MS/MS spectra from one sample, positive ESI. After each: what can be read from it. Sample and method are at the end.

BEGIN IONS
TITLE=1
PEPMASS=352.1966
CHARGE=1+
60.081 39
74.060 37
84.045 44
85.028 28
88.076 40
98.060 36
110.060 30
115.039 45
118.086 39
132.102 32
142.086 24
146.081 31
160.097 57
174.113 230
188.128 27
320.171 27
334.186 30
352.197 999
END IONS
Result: The ion is C15H30NO8+. Confidence 0.98. tR 6.5 min.
Fragment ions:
  60.081: C3H10N+
  74.060: C3H8NO+
  84.045: C4H6NO+
  85.028: C4H5O2+
  88.076: C4H10NO+
  98.060: C5H8NO+
  110.060: C6H8NO+
  115.039: C5H7O3+
  118.086: C5H12NO2+
  132.102: C6H14NO2+
  142.086: C7H12NO2+
  146.081: C6H12NO3+
  160.097: C7H14NO3+
  174.113: C8H16NO3+
  188.128: C9H18NO3+
  320.171: C14H26NO7+ loss of CH4O
  334.186: C15H28NO7+ loss of H2O
  352.197: C15H30NO8+ (precursor)

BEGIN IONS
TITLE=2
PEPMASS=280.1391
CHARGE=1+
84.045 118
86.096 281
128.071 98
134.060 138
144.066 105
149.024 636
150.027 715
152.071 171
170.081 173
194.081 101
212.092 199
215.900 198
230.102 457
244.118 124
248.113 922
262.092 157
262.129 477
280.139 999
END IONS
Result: Ion C11H22NO7+, likely [M+H]+ of C11H21NO7; structure open. Confidence 0.95. tR 6.6 min.
Fragment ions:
  84.045: C4H6NO+
  86.096: C5H12N+
  128.071: C6H10NO2+
  134.060: C8H8NO+
  144.066: C6H10NO3+
  149.024: C8H5O3+
  152.071: C8H10NO2+
  170.081: C8H12NO3+
  194.081: C10H12NO3+ loss of CH10O4
  212.092: C10H14NO4+ loss of CH8O3
  230.102: C10H16NO5+ loss of CH6O2
  244.118: C11H18NO5+ loss of 2 H2O
  248.113: C10H18NO6+ loss of CH4O
  262.129: C11H20NO6+ loss of H2O
  280.139: C11H22NO7+ (precursor)

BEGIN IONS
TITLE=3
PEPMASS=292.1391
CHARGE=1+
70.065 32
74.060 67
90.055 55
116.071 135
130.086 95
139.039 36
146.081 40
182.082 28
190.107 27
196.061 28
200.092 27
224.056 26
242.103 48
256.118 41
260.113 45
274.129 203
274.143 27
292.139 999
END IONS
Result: The ion is C12H22NO7+. Confidence 0.99. tR 6.6 min.
Fragment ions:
  70.065: C4H8N+
  74.060: C3H8NO+
  90.055: C3H8NO2+
  116.071: C5H10NO2+
  130.086: C6H12NO2+
  139.039: C7H7O3+
  146.081: C6H12NO3+
  182.082: C9H12NO3+
  190.107: C8H16NO4+
  196.061: C9H10NO4+ loss of C3H12O3
  200.092: C9H14NO4+ loss of C3H8O3
  242.103: C11H16NO5+ loss of CH6O2
  256.118: C12H18NO5+ loss of 2 H2O
  260.113: C11H18NO6+ loss of CH4O
  274.129: C12H20NO6+ loss of H2O
  292.139: C12H22NO7+ (precursor)

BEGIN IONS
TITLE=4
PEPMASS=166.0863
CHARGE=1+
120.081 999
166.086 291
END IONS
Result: The ion is C9H12NO2+. May be an in-source fragment. Confidence 1.00. tR 6.6 min.
Fragment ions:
  120.081: C8H10N+ loss of CH2O2
  166.086: C9H12NO2+ (precursor)

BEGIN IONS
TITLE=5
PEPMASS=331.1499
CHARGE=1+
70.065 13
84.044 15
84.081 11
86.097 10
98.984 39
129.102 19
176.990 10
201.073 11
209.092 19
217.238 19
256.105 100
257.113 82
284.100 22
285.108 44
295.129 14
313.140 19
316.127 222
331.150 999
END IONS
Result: Ion C14H23N2O7+, likely [M+H]+ of C14H22N2O7; structure open. Confidence 0.95. tR 6.6 min.
Fragment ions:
  70.065: C4H8N+
  84.044: C4H6NO+
  84.081: C5H10N+
  86.097: C5H12N+
  129.102: C6H13N2O+
  209.092: C10H13N2O3+
  256.105: C11H16N2O5+•
  257.113: C11H17N2O5+ loss of C3H6O2
  285.108: C12H17N2O6+ loss of C2H6O
  295.129: C14H19N2O5+ loss of 2 H2O
  313.140: C14H21N2O6+ loss of H2O
  316.127: C13H20N2O7+•
  331.150: C14H23N2O7+ (precursor)

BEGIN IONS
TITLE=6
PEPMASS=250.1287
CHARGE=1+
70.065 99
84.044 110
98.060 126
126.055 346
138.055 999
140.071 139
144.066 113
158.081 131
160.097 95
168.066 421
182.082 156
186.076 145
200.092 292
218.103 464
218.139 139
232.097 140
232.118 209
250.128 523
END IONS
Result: Ion C10H20NO6+, likely [M+H]+ of C10H19NO6; structure open. Class: Organooxygen compounds. Confidence 0.95. tR 6.6 min.
Fragment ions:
  70.065: C4H8N+
  84.044: C4H6NO+
  98.060: C5H8NO+
  126.055: C6H8NO2+
  138.055: C7H8NO2+
  140.071: C7H10NO2+
  144.066: C6H10NO3+
  158.081: C7H12NO3+ loss of C3H8O3
  160.097: C7H14NO3+ loss of C3H6O3
  168.066: C8H10NO3+ loss of C2H10O3
  182.082: C9H12NO3+ loss of CH8O3
  186.076: C8H12NO4+ loss of C2H8O2
  200.092: C9H14NO4+ loss of CH6O2
  218.103: C9H16NO5+ loss of CH4O
  232.118: C10H18NO5+ loss of H2O
  250.128: C10H20NO6+ (precursor)

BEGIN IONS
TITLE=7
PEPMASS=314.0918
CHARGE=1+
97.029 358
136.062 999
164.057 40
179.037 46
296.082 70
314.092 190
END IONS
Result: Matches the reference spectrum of 5'-Deoxy-5'-(methylsulfinyl)adenosine. Formula C11H15N5O4S, ion [M+H]+, structure n1cnc2c(ncn2C2OC(CS(C)=O)C(O)C2O)c1N. tR 6.6 min.
Fragment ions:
  97.029: C5H5O2+
  136.062: C5H6N5+ protonated adenine
  164.057: C6H6N5O+
  314.092: C11H16N5O4S+ (precursor)

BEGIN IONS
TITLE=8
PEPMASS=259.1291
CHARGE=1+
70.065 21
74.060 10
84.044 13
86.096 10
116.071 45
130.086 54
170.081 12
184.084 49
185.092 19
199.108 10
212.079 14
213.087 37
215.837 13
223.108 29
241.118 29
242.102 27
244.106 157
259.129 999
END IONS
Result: Ion C11H19N2O5+, likely [M+H]+ of C11H18N2O5; structure open. Class: Carboxylic acids and derivatives. Confidence 0.95. tR 6.7 min.
Fragment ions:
  70.065: C4H8N+
  74.060: C3H8NO+
  84.044: C4H6NO+
  86.096: C5H12N+
  116.071: C5H10NO2+
  130.086: C6H12NO2+
  170.081: C8H12NO3+ loss of C3H7NO2
  184.084: C8H12N2O3+•
  185.092: C8H13N2O3+ loss of C3H6O2
  199.108: C9H15N2O3+ loss of C2H4O2
  213.087: C9H13N2O4+ loss of C2H6O
  223.108: C11H15N2O3+ loss of 2 H2O
  241.118: C11H17N2O4+ loss of H2O
  242.102: C11H16NO5+ loss of NH3
  244.106: C10H16N2O5+•
  259.129: C11H19N2O5+ (precursor)

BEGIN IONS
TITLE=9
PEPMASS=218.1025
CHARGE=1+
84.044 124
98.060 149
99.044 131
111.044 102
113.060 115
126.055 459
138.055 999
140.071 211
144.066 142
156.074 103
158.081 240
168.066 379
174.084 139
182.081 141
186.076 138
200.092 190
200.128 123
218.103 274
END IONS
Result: The ion is C9H16NO5+. Confidence 1.00. tR 6.7 min.
Fragment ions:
  84.044: C4H6NO+
  98.060: C5H8NO+
  99.044: C5H7O2+
  111.044: C6H7O2+
  113.060: C6H9O2+
  126.055: C6H8NO2+ loss of C3H8O3
  138.055: C7H8NO2+ loss of C2H8O3
  140.071: C7H10NO2+ loss of C2H6O3
  144.066: C6H10NO3+ loss of C3H6O2
  158.081: C7H12NO3+ loss of C2H4O2
  168.066: C8H10NO3+ loss of CH6O2
  182.081: C9H12NO3+ loss of 2 H2O
  186.076: C8H12NO4+ loss of CH4O
  200.092: C9H14NO4+ loss of H2O
  218.103: C9H16NO5+ (precursor)

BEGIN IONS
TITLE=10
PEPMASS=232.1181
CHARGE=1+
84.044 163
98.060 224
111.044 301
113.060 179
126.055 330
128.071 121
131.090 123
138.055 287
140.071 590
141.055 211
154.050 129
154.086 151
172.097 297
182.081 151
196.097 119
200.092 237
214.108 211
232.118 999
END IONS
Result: The ion is C10H18NO5+. Confidence 1.00. tR 6.7 min.
Fragment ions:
  84.044: C4H6NO+
  98.060: C5H8NO+
  111.044: C6H7O2+
  113.060: C6H9O2+
  126.055: C6H8NO2+
  128.071: C6H10NO2+
  138.055: C7H8NO2+ loss of C3H10O3
  140.071: C7H10NO2+ loss of C3H8O3
  141.055: C7H9O3+ loss of C3H9NO2
  154.050: C7H8NO3+ loss of C3H10O2
  154.086: C8H12NO2+ loss of C2H6O3
  172.097: C8H14NO3+ loss of C2H4O2
  182.081: C9H12NO3+ loss of CH6O2
  196.097: C10H14NO3+ loss of 2 H2O
  200.092: C9H14NO4+ loss of CH4O
  214.108: C10H16NO4+ loss of H2O
  232.118: C10H18NO5+ (precursor)

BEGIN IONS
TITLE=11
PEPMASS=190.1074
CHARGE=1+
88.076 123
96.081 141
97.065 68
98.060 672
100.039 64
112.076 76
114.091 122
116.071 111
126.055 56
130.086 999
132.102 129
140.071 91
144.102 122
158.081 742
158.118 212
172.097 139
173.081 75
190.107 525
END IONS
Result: The ion is C8H16NO4+. Confidence 0.99. tR 6.8 min.
Fragment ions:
  88.076: C4H10NO+
  96.081: C6H10N+ loss of C2H6O4
  97.065: C6H9O+ loss of C2H7NO3
  98.060: C5H8NO+ loss of C3H8O3
  100.039: C4H6NO2+ loss of C4H10O2
  112.076: C6H10NO+ loss of C2H6O3
  114.091: C6H12NO+ loss of C2H4O3
  116.071: C5H10NO2+ loss of C3H6O2
  126.055: C6H8NO2+ loss of C2H8O2
  130.086: C6H12NO2+ loss of C2H4O2
  132.102: C6H14NO2+ loss of C2H2O2
  140.071: C7H10NO2+ loss of CH6O2
  144.102: C7H14NO2+ loss of CH2O2
  158.081: C7H12NO3+ loss of CH4O
  172.097: C8H14NO3+ loss of H2O
  173.081: C8H13O4+ loss of NH3
  190.107: C8H16NO4+ (precursor)

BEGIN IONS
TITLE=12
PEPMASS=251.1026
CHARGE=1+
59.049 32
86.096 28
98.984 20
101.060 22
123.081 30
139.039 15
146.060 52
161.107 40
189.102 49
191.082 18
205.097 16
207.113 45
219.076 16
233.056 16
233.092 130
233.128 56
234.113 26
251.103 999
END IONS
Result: The ion is C12H15N2O4+. Confidence 1.00. tR 6.8 min.
Fragment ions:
  59.049: C3H7O+
  101.060: C5H9O2+
  123.081: C8H11O+
  139.039: C7H7O3+
  146.060: C9H8NO+
  161.107: C10H13N2+ loss of C2H2O4
  189.102: C11H13N2O+ loss of CH2O3
  191.082: C10H11N2O2+ loss of C2H4O2
  205.097: C11H13N2O2+ loss of CH2O2
  207.113: C11H15N2O2+ loss of CO2
  219.076: C11H11N2O3+ loss of CH4O
  233.092: C12H13N2O3+ loss of H2O
  251.103: C12H15N2O4+ (precursor)

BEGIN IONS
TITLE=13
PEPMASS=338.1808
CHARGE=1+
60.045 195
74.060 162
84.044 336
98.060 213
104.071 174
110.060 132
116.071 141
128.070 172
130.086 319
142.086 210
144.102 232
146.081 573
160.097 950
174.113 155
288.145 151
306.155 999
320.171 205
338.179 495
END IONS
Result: The ion is C14H28NO8+. Confidence 0.99. tR 6.8 min.
Fragment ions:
  60.045: C2H6NO+
  74.060: C3H8NO+
  84.044: C4H6NO+
  98.060: C5H8NO+
  104.071: C4H10NO2+
  110.060: C6H8NO+
  116.071: C5H10NO2+
  128.070: C6H10NO2+
  130.086: C6H12NO2+
  142.086: C7H12NO2+
  144.102: C7H14NO2+
  146.081: C6H12NO3+
  160.097: C7H14NO3+
  174.113: C8H16NO3+
  288.145: C13H22NO6+ loss of CH6O2
  306.155: C13H24NO7+ loss of CH4O
  320.171: C14H26NO7+ loss of H2O
  338.179: C14H28NO8+ (precursor)

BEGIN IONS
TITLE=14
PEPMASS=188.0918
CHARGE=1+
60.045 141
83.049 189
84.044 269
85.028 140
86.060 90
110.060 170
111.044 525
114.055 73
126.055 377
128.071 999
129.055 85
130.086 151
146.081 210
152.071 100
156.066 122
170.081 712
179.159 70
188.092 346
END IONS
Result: The ion is C8H14NO4+. May be an in-source fragment. Confidence 1.00. tR 6.8 min.
Fragment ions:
  60.045: C2H6NO+
  83.049: C5H7O+
  84.044: C4H6NO+
  85.028: C4H5O2+
  86.060: C4H8NO+
  110.060: C6H8NO+ loss of C2H6O3
  111.044: C6H7O2+ loss of C2H7NO2
  114.055: C5H8NO2+ loss of C3H6O2
  126.055: C6H8NO2+ loss of C2H6O2
  128.071: C6H10NO2+ loss of C2H4O2
  129.055: C6H9O3+ loss of C2H5NO
  130.086: C6H12NO2+ loss of C2H2O2
  146.081: C6H12NO3+ loss of C2H2O
  152.071: C8H10NO2+ loss of 2 H2O
  156.066: C7H10NO3+ loss of CH4O
  170.081: C8H12NO3+ loss of H2O
  188.092: C8H14NO4+ (precursor)

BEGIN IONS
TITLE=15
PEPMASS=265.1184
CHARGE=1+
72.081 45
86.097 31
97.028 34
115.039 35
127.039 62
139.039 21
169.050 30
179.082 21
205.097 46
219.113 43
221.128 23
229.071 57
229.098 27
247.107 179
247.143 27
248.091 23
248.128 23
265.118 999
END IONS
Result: The ion is C13H17N2O4+. Confidence 0.99. tR 6.8 min.
Fragment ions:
  72.081: C4H10N+
  86.097: C5H12N+
  97.028: C5H5O2+
  115.039: C5H7O3+
  127.039: C6H7O3+
  139.039: C7H7O3+
  169.050: C8H9O4+ loss of C5H8N2
  179.082: C9H11N2O2+ loss of C4H6O2
  205.097: C11H13N2O2+ loss of C2H4O2
  219.113: C12H15N2O2+ loss of CH2O2
  221.128: C12H17N2O2+ loss of CO2
  229.098: C13H13N2O2+ loss of 2 H2O
  247.107: C13H15N2O3+ loss of H2O
  265.118: C13H17N2O4+ (precursor)

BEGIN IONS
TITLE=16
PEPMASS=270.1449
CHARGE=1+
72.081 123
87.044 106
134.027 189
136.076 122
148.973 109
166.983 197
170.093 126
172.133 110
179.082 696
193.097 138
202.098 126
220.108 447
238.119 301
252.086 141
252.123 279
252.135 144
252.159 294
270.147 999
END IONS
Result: Best ion formula, uncertain: C12H20N3O4+. Confidence 0.66. tR 6.8 min.
Fragment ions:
  72.081: C4H10N+
  87.044: C4H7O2+
  136.076: C8H10NO+
  170.093: C7H12N3O2+
  172.133: C9H18NO2+ loss of C3H2N2O2
  179.082: C9H11N2O2+ loss of C3H9NO2
  193.097: C10H13N2O2+ loss of C2H7NO2
  202.098: C11H12N3O+ loss of CH8O3
  220.108: C11H14N3O2+ loss of CH6O2
  238.119: C11H16N3O3+ loss of CH4O
  252.135: C12H18N3O3+ loss of H2O
  270.147: C12H20N3O4+ (precursor)

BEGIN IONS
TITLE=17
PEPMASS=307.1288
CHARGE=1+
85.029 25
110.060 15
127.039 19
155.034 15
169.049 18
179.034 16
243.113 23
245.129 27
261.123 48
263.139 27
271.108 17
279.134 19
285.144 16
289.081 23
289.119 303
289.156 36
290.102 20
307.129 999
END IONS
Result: The ion is C15H19N2O5+. Confidence 1.00. tR 6.8 min.
Fragment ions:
  85.029: C4H5O2+
  110.060: C6H8NO+
  127.039: C6H7O3+
  155.034: C7H7O4+
  169.049: C8H9O4+
  179.034: C9H7O4+
  243.113: C14H15N2O2+ loss of CH2O2 + H2O
  245.129: C14H17N2O2+ loss of CH2O3
  261.123: C14H17N2O3+ loss of CH2O2
  263.139: C14H19N2O3+ loss of CO2
  271.108: C15H15N2O3+ loss of 2 H2O
  279.134: C14H19N2O4+ loss of CO
  289.119: C15H17N2O4+ loss of H2O
  290.102: C15H16NO5+ loss of NH3
  307.129: C15H19N2O5+ (precursor)

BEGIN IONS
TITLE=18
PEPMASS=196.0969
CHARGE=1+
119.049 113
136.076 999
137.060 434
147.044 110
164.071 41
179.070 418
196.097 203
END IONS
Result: [M+H]+ of Tyrosine methyl ester (C10H13NO3); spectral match. COC(=O)C(N)Cc1ccc(O)cc1. tR 6.9 min.
Fragment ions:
  119.049: C8H7O+ loss of C2H7NO2
  136.076: C8H10NO+ tyrosine immonium
  137.060: C8H9O2+ loss of C2H5NO
  147.044: C9H7O2+ loss of CH7NO
  179.070: C10H11O3+ loss of NH3
  196.097: C10H14NO3+ (precursor)

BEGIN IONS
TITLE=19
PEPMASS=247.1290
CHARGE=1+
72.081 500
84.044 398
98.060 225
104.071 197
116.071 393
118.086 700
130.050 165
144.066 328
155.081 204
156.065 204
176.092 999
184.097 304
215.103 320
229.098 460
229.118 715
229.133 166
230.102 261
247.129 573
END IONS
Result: Ion C10H19N2O5+, likely [M+H]+ of C10H18N2O5; structure open. Confidence 0.94. tR 6.9 min.
Fragment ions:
  72.081: C4H10N+
  84.044: C4H6NO+
  98.060: C5H8NO+
  104.071: C4H10NO2+
  116.071: C5H10NO2+
  118.086: C5H12NO2+
  130.050: C5H8NO3+
  144.066: C6H10NO3+
  155.081: C7H11N2O2+ loss of C3H8O3
  156.065: C7H10NO3+ loss of C3H9NO2
  176.092: C7H14NO4+ loss of C3H5NO
  184.097: C9H14NO3+ loss of CH5NO2
  215.103: C9H15N2O4+ loss of CH4O
  229.118: C10H17N2O4+ loss of H2O
  230.102: C10H16NO5+ loss of NH3
  247.129: C10H19N2O5+ (precursor)

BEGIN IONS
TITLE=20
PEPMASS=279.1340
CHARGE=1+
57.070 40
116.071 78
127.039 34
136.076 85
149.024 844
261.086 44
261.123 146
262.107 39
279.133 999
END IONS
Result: The ion is C14H19N2O4+. Confidence 0.99. tR 6.9 min.
Fragment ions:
  57.070: C4H9+
  116.071: C5H10NO2+
  127.039: C6H7O3+
  136.076: C8H10NO+
  149.024: C8H5O3+
  261.123: C14H17N2O3+ loss of H2O
  262.107: C14H16NO4+ loss of NH3
  279.133: C14H19N2O4+ (precursor)

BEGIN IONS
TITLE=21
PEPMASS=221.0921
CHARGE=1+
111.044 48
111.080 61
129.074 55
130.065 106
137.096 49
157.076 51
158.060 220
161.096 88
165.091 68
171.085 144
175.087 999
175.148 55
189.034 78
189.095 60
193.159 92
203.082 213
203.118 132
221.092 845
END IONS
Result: Ion C11H13N2O3+, likely [M+H]+ of C11H12N2O3; structure open. Confidence 0.95. tR 6.9 min.
Fragment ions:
  111.044: C6H7O2+
  111.080: C7H11O+
  130.065: C9H8N+ loss of C2H5NO3
  137.096: C9H13O+ loss of C2N2O2
  157.076: C10H9N2+ loss of CH2O2 + H2O
  158.060: C10H8NO+ loss of CH5NO2
  165.091: C10H13O2+ loss of CN2O
  175.087: C10H11N2O+ loss of CH2O2
  203.082: C11H11N2O2+ loss of H2O
  221.092: C11H13N2O3+ (precursor)
Candidates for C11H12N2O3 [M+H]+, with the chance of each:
  Oxindolylalanine, NC(CC1C(=O)Nc2ccccc21)C(=O)O (0.47)
  other (0.53)

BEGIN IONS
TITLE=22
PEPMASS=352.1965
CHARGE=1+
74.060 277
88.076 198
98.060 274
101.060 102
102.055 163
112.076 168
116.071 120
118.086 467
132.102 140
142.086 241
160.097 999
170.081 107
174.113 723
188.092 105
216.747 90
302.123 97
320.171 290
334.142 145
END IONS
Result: Ion C15H30NO8+, likely [M+H]+ of C15H29NO8; structure open. Confidence 0.95. tR 6.9 min.
Fragment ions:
  74.060: C3H8NO+
  88.076: C4H10NO+
  98.060: C5H8NO+
  101.060: C5H9O2+
  102.055: C4H8NO2+
  112.076: C6H10NO+
  116.071: C5H10NO2+
  118.086: C5H12NO2+
  132.102: C6H14NO2+
  142.086: C7H12NO2+
  160.097: C7H14NO3+
  170.081: C8H12NO3+
  174.113: C8H16NO3+
  188.092: C8H14NO4+
  320.171: C14H26NO7+ loss of CH4O

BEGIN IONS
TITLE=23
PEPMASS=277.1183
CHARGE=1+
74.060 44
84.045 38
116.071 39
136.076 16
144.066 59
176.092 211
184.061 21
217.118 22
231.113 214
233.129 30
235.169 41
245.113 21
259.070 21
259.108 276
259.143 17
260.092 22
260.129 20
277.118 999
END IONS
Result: Ion C14H17N2O4+, likely [M+H]+ of C14H16N2O4; structure open. Confidence 0.73. tR 6.9 min.
Fragment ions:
  74.060: C3H8NO+
  84.045: C4H6NO+
  116.071: C5H10NO2+
  136.076: C8H10NO+
  144.066: C6H10NO3+
  184.061: C8H10NO4+ loss of C6H7N
  231.113: C13H15N2O2+ loss of CH2O2
  233.129: C13H17N2O2+ loss of CO2
  259.108: C14H15N2O3+ loss of H2O
  260.092: C14H14NO4+ loss of NH3
  277.118: C14H17N2O4+ (precursor)

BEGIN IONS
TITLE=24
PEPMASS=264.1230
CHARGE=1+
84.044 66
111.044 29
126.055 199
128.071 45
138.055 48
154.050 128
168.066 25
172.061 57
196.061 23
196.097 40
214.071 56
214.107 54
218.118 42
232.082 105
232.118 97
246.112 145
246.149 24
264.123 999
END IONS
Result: The ion is C14H18NO4+. Confidence 1.00. tR 6.9 min.
Fragment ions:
  84.044: C4H6NO+
  111.044: C6H7O2+
  126.055: C6H8NO2+
  128.071: C6H10NO2+
  138.055: C7H8NO2+
  154.050: C7H8NO3+
  168.066: C8H10NO3+ loss of C6H8O
  172.061: C7H10NO4+ loss of C7H8
  196.061: C9H10NO4+ loss of C5H8
  196.097: C10H14NO3+ loss of C4H4O
  214.107: C10H16NO4+ loss of C4H2
  218.118: C13H16NO2+ loss of CH2O2
  246.112: C14H16NO3+ loss of H2O
  264.123: C14H18NO4+ (precursor)

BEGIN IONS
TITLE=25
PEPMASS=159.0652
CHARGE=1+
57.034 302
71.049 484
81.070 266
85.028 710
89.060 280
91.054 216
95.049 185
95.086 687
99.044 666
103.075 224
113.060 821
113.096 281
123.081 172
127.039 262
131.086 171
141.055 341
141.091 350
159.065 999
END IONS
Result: The ion is C7H11O4+. Confidence 1.00. tR 6.9 min.
Fragment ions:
  57.034: C3H5O+
  71.049: C4H7O+ loss of C3H4O3
  81.070: C6H9+ loss of CH2O4
  85.028: C4H5O2+ loss of C3H6O2
  89.060: C4H9O2+ loss of C3H2O2
  95.049: C6H7O+ loss of CH2O2 + H2O
  99.044: C5H7O2+ loss of C2H4O2
  103.075: C5H11O2+ loss of C2O2
  113.060: C6H9O2+ loss of CH2O2
  127.039: C6H7O3+ loss of CH4O
  141.055: C7H9O3+ loss of H2O
  159.065: C7H11O4+ (precursor)

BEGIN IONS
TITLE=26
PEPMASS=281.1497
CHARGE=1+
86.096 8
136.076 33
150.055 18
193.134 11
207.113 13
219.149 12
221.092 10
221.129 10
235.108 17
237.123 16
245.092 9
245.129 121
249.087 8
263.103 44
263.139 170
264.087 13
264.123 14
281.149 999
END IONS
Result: The ion is C14H21N2O4+. Confidence 0.95. tR 6.9 min.
Fragment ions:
  86.096: C5H12N+
  136.076: C8H10NO+
  150.055: C8H8NO2+
  193.134: C11H17N2O+ loss of C3H4O3
  207.113: C11H15N2O2+ loss of C3H6O2
  219.149: C13H19N2O+ loss of CH2O3
  221.092: C11H13N2O3+ loss of C3H8O
  221.129: C12H17N2O2+ loss of C2H4O2
  235.108: C12H15N2O3+ loss of C2H6O
  237.123: C12H17N2O3+ loss of C2H4O
  245.129: C14H17N2O2+ loss of 2 H2O
  263.139: C14H19N2O3+ loss of H2O
  264.123: C14H18NO4+ loss of NH3
  281.149: C14H21N2O4+ (precursor)

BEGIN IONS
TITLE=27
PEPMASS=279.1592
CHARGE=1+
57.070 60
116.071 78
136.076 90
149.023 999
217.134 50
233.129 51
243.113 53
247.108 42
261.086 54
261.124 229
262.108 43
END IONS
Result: Ion C16H23O4+, likely [M+H]+ of C16H22O4; structure open. Confidence 0.99. tR 6.9 min.
Fragment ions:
  57.070: C4H9+
  149.023: C8H5O3+
Candidates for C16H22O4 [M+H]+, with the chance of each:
  Dibutyl phthalate, CCCCOC(=O)c1ccccc1C(=O)OCCCC (0.32)
  Octyl hydrogen phthalate, CCCCCCCCOC(=O)c1ccccc1C(=O)O (0.08)
  Diisobutyl phthalate, CC(C)COC(=O)c1ccccc1C(=O)OCC(C)C (0.04)
  Butyl isobutyl phthalate, CCCCOC(=O)c1ccccc1C(=O)OCC(C)C (0.04)
  other (0.52)

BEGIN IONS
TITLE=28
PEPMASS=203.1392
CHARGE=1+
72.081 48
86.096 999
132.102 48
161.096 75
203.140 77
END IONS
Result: Ion C9H19N2O3+, likely [M+H]+ of C9H18N2O3; structure open. Confidence 0.93. tR 7.0 min.
Fragment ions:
  72.081: C4H10N+
  86.096: C5H12N+
  132.102: C6H14NO2+ loss of C3H5NO
  203.140: C9H19N2O3+ (precursor)
Candidates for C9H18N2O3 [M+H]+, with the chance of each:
  Ala-Ile, CCC(C)C(NC(=O)C(C)N)C(=O)O (0.23)
  Ala-Leu, CC(C)CC(NC(=O)C(C)N)C(=O)O (0.04)
  other (0.73)

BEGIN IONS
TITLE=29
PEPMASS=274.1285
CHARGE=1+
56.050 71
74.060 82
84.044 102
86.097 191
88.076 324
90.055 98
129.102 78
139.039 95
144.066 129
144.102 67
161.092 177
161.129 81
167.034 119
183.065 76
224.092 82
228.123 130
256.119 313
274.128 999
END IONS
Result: The ion is C12H20NO6+. Confidence 1.00. tR 7.0 min.
Fragment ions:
  56.050: C3H6N+
  74.060: C3H8NO+
  84.044: C4H6NO+
  86.097: C5H12N+
  88.076: C4H10NO+
  90.055: C3H8NO2+
  139.039: C7H7O3+
  144.066: C6H10NO3+
  144.102: C7H14NO2+
  183.065: C9H11O4+ loss of C3H9NO2
  224.092: C11H14NO4+ loss of CH6O2
  228.123: C11H18NO4+ loss of CH2O2
  256.119: C12H18NO5+ loss of H2O
  274.128: C12H20NO6+ (precursor)

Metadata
Listed for the study as a whole: Synechococcus, environmental samples
MS platform: Q Exactive HF
Preparation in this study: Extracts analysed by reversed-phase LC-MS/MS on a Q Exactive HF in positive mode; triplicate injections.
Method: positive mode LC-MS/MS, Q Exactive HF
Dataset: DOM Interlab-LCMS 2021 - Lab24
Repository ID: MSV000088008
